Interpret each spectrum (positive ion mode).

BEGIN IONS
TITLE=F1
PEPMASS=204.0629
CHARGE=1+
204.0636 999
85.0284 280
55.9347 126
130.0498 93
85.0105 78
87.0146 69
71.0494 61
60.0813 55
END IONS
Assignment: C9H11NO3, seen as [M+Na]+; assigned to Tyrosine, NC(Cc1ccc(O)cc1)C(=O)O. Another ion of the same compound would help confirm this. Observed at 1.8 min.
Peak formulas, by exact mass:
m/z 204.0636 precursor
m/z 130.0498 C5H8NO3+ (C4H3Na lost)
m/z 85.0284 C4H5O2+
m/z 71.0494 C4H7O+

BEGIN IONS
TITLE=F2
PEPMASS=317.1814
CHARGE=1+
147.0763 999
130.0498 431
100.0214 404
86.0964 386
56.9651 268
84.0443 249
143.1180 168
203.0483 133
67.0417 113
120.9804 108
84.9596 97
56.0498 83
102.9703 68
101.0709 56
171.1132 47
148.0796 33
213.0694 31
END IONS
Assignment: Likely formula C13H24N4O5 ([M+H]+, ion C13H25N4O5+). Observed at 2.7 min.
Candidates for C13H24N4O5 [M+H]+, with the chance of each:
Gly-Leu-Gln, CC(C)CC(NC(=O)CN)C(=O)NC(CCC(N)=O)C(=O)O: 0.06
Gly-Ile-Gln, CCC(C)C(NC(=O)CN)C(=O)NC(CCC(N)=O)C(=O)O: 0.04
something else: 0.90
Peak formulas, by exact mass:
m/z 171.1132 C8H15N2O2+
m/z 147.0763 C5H11N2O3+
m/z 143.1180 C7H15N2O+
m/z 130.0498 C5H8NO3+
m/z 101.0709 C4H9N2O+
m/z 86.0964 C5H12N+
m/z 84.0443 C4H6NO+
m/z 56.0498 C3H6N+

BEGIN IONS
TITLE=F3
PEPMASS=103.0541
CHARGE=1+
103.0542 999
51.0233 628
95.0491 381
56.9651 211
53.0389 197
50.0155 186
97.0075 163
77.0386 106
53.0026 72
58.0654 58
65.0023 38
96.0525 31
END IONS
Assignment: Composition C8H7+; not identified further. Observed at 3.1 min.
Peak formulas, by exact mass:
m/z 103.0542 precursor
m/z 77.0386 C6H5+ (C2H2 lost)
m/z 53.0389 C4H5+ (C4H2 lost)
m/z 51.0233 C4H3+ (C4H4 lost)
m/z 50.0155 C4H2+•

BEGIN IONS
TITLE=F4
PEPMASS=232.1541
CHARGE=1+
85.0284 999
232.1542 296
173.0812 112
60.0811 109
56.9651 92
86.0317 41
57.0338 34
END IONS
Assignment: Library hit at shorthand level: CAR 4:0 | C11H21NO4 | [M+H]+. Belongs to acylcarnitine. Observed at 4.0 min.
Peak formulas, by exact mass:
m/z 232.1542 precursor
m/z 173.0812 C8H13O4+ (C3H9N lost)
m/z 85.0284 C4H5O2+
m/z 60.0811 C3H10N+

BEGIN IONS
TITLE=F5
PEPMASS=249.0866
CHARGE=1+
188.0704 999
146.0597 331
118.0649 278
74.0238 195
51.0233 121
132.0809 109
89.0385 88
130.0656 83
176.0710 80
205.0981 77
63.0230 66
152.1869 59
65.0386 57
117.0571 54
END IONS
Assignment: Likely formula C12H12N2O4 ([M+H]+, ion C12H13N2O4+). Observed at 4.6 min.
Candidates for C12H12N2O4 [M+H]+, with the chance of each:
3-(2-amino-2-carboxyethyl)indole-1-carboxylic acid, NC(Cc1cn(C(=O)O)c2ccccc12)C(=O)O: 0.30
2-(carboxyamino)-3-(1H-indol-3-yl)propanoic acid, O=C(O)NC(Cc1c[nH]c2ccccc12)C(=O)O: 0.30
something else: 0.40
Peak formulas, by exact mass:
m/z 205.0981 C11H13N2O2+ (CO2 lost)
m/z 188.0704 C11H10NO2+ (CH3NO2 lost)
m/z 176.0710 C10H10NO2+ (C2H3NO2 lost)
m/z 146.0597 C9H8NO+
m/z 132.0809 C9H10N+
m/z 130.0656 C9H8N+
m/z 118.0649 C8H8N+
m/z 89.0385 C7H5+
m/z 74.0238 C2H4NO2+
m/z 65.0386 C5H5+
m/z 63.0230 C5H3+
m/z 51.0233 C4H3+

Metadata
Species: Homo sapiens
Acquired on: Q Exactive
Material: plasma
Clinical group: first episode psychosis
Data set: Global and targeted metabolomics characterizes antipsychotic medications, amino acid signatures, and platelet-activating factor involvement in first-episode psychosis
